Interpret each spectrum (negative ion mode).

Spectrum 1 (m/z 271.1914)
59.0138 (999, C2H3O2-), 271.1928 (419, C15H27O4- precursor), 213.1500 (162, C12H21O3- loss of C3H6O), 73.0292 (140, C3H5O2- loss of C12H22O2)
Best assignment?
Ion formula C15H27O4-; adduct and structure open. Confidence 0.99. Eluted at 0.8 min. Energy setting: 30.

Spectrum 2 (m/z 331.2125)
59.0138 (999, C2H3O2-), 271.1923 (251, C15H27O4- loss of C2H4O2), 331.2146 (151, C17H31O6- precursor), 87.0086 (83, C3H3O3-), 271.1194 (52), 206.9272 (44)
What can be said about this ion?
Ion formula C17H31O6-; adduct and structure open. Confidence 0.91. Eluted at 0.8 min. Energy setting: 30.

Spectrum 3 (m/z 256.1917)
198.1493 (999, C11H20NO2- loss of C3H6O), 140.1081 (617, C8H14NO- loss of C6H12O2), 58.0299 (532, C2H4NO- loss of C12H22O2), 59.0137 (178, C2H3O2- loss of C12H23NO), 153.0920 (147, C9H13O2- loss of C5H13NO), 154.0168 (128), 164.9171 (127), 151.1103 (123)
Best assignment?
Ion formula C14H26NO3-; adduct and structure open. Confidence 0.91. Eluted at 0.8 min. Energy setting: 30.

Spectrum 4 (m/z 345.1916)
59.0138 (999, C2H3O2-), 87.0085 (133, C3H3O3-), 51.0173 (80), 73.0299 (78, C3H5O2-), 85.0292 (74, C4H5O2-), 228.7693 (73)
Annotation?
Ion formula C17H29O7-; adduct and structure open. Confidence 0.93. Eluted at 0.9 min. Energy setting: 30.

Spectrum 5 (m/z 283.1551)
59.0138 (999, C2H3O2-), 201.0260 (250), 205.1243 (231, C13H17O2- loss of C2H6O3), 283.1574 (199, C15H23O5- precursor), 241.1808 (156), 99.0441 (135), 73.0294 (130, C3H5O2-), 115.8967 (128), 81.0346 (122, C5H5O-), 52.0115 (113), 82.8923 (110), 179.9358 (110), 129.0610 (105)
Annotation?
Ion formula C15H23O5-; adduct and structure open. Confidence 0.90. Eluted at 0.9 min. Energy setting: 30.

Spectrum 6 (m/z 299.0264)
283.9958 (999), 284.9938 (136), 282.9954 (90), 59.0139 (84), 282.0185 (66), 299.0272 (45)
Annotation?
No confident match or formula. Eluted at 0.9 min. Energy setting: 30.

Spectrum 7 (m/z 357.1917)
59.0139 (999, C2H3O2-), 293.0704 (387), 87.0090 (192, C3H3O3-)
Identity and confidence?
Ion formula C18H29O7-; adduct and structure open. Confidence 0.90. Eluted at 0.9 min. Energy setting: 30.

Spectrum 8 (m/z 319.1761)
59.0138 (999, C2H3O2-), 87.0087 (210, C3H3O3-), 259.1563 (140), 113.8632 (118)
What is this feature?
Ion formula C15H27O7-; adduct and structure open. Confidence 0.98. Eluted at 0.9 min. Energy setting: 30.

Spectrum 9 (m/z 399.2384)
59.0138 (999, C2H3O2-), 87.0090 (339, C3H3O3-), 342.0896 (135), 260.7638 (125)
Best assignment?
Ion formula C21H35O7-; adduct and structure open. Confidence 0.96. Eluted at 0.9 min. Energy setting: 30.

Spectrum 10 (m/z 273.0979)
59.0137 (999, C2H3O2-), 273.0988 (672, C12H17O7- precursor), 213.0771 (595, C10H13O5- loss of C2H4O2), 87.0087 (389, C3H3O3- loss of C9H14O4), 169.0874 (174, C9H13O3- loss of C3H4O4), 57.0348 (167, C3H5O-), 97.0665 (160, C6H9O- loss of C6H8O6), 87.0452 (156, C4H7O2- loss of C8H10O5), 94.8824 (138)
Which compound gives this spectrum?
Ion formula C12H17O7-; adduct and structure open. Confidence 0.99. Eluted at 0.9 min. Energy setting: 30.

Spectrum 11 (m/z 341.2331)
59.0139 (999, C2H3O2-), 341.2344 (755, C19H33O5- precursor), 153.8161 (283), 125.1464 (257), 179.9390 (250)
Identity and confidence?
Ion formula C19H33O5-; adduct and structure open. Confidence 0.93. Eluted at 1.0 min. Energy setting: 30.

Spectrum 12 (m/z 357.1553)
59.0139 (999, C2H3O2-), 143.0719 (372, C7H11O3-), 87.0087 (295, C3H3O3-), 293.0727 (246), 86.0505 (196), 141.9369 (194)
What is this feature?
Ion formula C17H25O8-; adduct and structure open. Confidence 0.96. Eluted at 1.0 min. Energy setting: 30.

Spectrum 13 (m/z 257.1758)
257.1763 (999, C14H25O4- precursor), 57.0346 (901, C3H5O-), 59.0138 (876, C2H3O2- loss of C12H22O2), 153.0930 (762, C9H13O2- loss of C5H12O2), 87.0089 (669, C3H3O3- loss of C11H22O), 59.0762 (500)
What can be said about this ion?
Ion formula C14H25O4-; adduct and structure open. Confidence 0.99. Eluted at 1.0 min. Energy setting: 30.

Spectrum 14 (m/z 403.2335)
59.0138 (999, C2H3O2-), 350.8687 (239), 113.0607 (228, C6H9O2-), 97.0660 (219, C6H9O-), 87.0090 (215, C3H3O3-), 334.3280 (200), 171.9537 (194), 62.9349 (192), 113.0252 (185, C5H5O3-)
Annotation?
Ion formula C20H35O8-; adduct and structure open. Confidence 0.98. Eluted at 1.0 min. Energy setting: 30.

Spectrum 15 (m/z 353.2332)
59.0138 (999, C2H3O2-), 293.0714 (329), 252.7875 (173)
What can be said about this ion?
Ion formula C20H33O5-; adduct and structure open. Confidence 0.93. Eluted at 1.1 min. Energy setting: 30.

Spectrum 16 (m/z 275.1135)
59.0139 (999, C2H3O2-), 275.1143 (346, C12H19O7- precursor), 143.0710 (319, C7H11O3- loss of C5H8O4), 238.1141 (309), 100.8884 (289)
What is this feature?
Ion formula C12H19O7-; adduct and structure open. Confidence 0.90. Eluted at 1.1 min. Energy setting: 30.

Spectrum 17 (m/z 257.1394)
257.1404 (999, C13H21O5- precursor), 153.0928 (537, C9H13O2- loss of C4H8O3), 87.0089 (434, C3H3O3- loss of C10H18O2), 57.0346 (366, C3H5O-), 111.0445 (303, C6H7O2- loss of C7H14O3), 59.0140 (267, C2H3O2- loss of C11H18O3), 56.0850 (259), 59.9994 (239)
Which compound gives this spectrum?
Ion formula C13H21O5-; adduct and structure open. Confidence 0.99. Eluted at 1.1 min. Energy setting: 30.

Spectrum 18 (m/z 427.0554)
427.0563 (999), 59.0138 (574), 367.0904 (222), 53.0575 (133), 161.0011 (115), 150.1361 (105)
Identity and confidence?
No confident match or formula. Eluted at 1.1 min. Energy setting: 30.

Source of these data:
Organism: Caenorhabditis elegans
Mass spectrometer: Thermo Orbitrap ID-X Tribrid
Genotype: wild type
Method: negative mode lipidomics, C18
Medium: NGM plates with OP50, 51 mM NaCl
Material: whole worms (day 1 adults)
Time: day 1 adult
Sample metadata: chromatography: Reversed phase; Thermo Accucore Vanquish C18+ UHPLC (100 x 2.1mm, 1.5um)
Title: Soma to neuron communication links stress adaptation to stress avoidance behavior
